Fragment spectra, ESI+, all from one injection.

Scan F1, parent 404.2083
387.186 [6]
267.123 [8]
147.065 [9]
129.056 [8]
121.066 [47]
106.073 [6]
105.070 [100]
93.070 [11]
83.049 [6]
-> Likely formula C22H26O6 ([M+NH4]+, ion C22H30NO6+). Observed at 4.0 min.
Peak formulas, by exact mass: m/z 83.049 C5H7O+; m/z 93.070 C7H9+; m/z 105.070 C8H9+; m/z 121.066 C8H9O+; m/z 129.056 C6H9O3+; m/z 267.123 C14H19O5+
Possible structures for C22H26O6 [M+NH4]+ (probability): Cc1ccc(C2OC3COC(c4ccc(C)cc4)OC3C(C(O)CO)O2)cc1 0.47; Cc1ccc(C2OCC(C(O)C(O)C3COC(c4ccc(C)cc4)O3)O2)cc1 0.09; Cc1ccccc1C1OC2COC(c3ccccc3C)OC2C(C(O)CO)O1 0.04; Cc1ccc(C2OCC(C3OC(c4ccc(C)cc4)OC3C(O)CO)O2)cc1 0.03; none of these 0.37

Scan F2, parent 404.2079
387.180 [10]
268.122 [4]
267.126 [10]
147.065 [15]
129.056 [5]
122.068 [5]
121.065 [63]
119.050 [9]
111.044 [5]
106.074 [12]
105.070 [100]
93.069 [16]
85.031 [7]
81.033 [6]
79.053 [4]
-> Likely formula C22H26O6 ([M+NH4]+, ion C22H30NO6+). Observed at 4.0 min.
Peak formulas, by exact mass: m/z 81.033 C5H5O+; m/z 93.069 C7H9+; m/z 105.070 C8H9+; m/z 111.044 C6H7O2+; m/z 119.050 C8H7O+; m/z 121.065 C8H9O+; m/z 129.056 C6H9O3+; m/z 147.065 C6H11O4+; m/z 267.126 C17H17NO2+•; m/z 387.180 C22H27O6+ (loss of NH3)
Possible structures for C22H26O6 [M+NH4]+ (probability): Cc1ccc(C2OC3COC(c4ccc(C)cc4)OC3C(C(O)CO)O2)cc1 0.47; Cc1ccc(C2OCC(C(O)C(O)C3COC(c4ccc(C)cc4)O3)O2)cc1 0.09; Cc1ccccc1C1OC2COC(c3ccccc3C)OC2C(C(O)CO)O1 0.04; Cc1ccc(C2OCC(C3OC(c4ccc(C)cc4)OC3C(O)CO)O2)cc1 0.03; none of these 0.37

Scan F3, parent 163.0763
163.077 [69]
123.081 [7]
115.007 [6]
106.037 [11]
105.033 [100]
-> Composition C10H11O2+; not identified further. Possibly formed in the source. Observed at 4.1 min.
Peak formulas, by exact mass: m/z 105.033 C7H5O+ (loss of C3H6O); m/z 163.077 C10H11O2+ (precursor)

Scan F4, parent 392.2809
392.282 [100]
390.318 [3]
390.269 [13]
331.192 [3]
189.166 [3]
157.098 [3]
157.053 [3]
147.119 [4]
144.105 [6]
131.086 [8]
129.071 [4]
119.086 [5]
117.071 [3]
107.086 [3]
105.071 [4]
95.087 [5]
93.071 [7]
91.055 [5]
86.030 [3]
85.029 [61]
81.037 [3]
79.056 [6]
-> Composition C23H38NO4+; not identified further. Class: Fatty Acyls. Observed at 4.1 min.
Peak formulas, by exact mass: m/z 85.029 C4H5O2+; m/z 91.055 C7H7+; m/z 93.071 C7H9+; m/z 95.087 C7H11+; m/z 107.086 C8H11+; m/z 117.071 C9H9+; m/z 119.086 C9H11+; m/z 129.071 C10H9+; m/z 131.086 C10H11+; m/z 392.282 C23H38NO4+ (precursor)

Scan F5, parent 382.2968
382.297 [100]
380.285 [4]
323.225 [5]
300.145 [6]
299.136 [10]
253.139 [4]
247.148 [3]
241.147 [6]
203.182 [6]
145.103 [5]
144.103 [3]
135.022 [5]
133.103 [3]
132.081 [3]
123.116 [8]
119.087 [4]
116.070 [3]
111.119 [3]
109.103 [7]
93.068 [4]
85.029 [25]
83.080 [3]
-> acylcarnitine; CAR 15:2; C22H39NO4; [M+H]+. Observed at 4.2 min.
Peak formulas, by exact mass: m/z 85.029 C4H5O2+; m/z 109.103 C8H13+; m/z 119.087 C9H11+; m/z 132.081 C9H10N+; m/z 144.103 C7H14NO2+; m/z 323.225 C19H31O4+ (loss of C3H9N); m/z 382.297 C22H40NO4+ (precursor)

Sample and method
Organism or sample type: Homo sapiens
Mass spectrometer: maXis
Sample: material: stool; clinical group: vaginal birth; extract: 90% EtOH; treatment: antibiotic use within <1 week
Project: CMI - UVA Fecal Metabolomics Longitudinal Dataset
Tags: CMI, GNPS, Fecal, Metabolomics
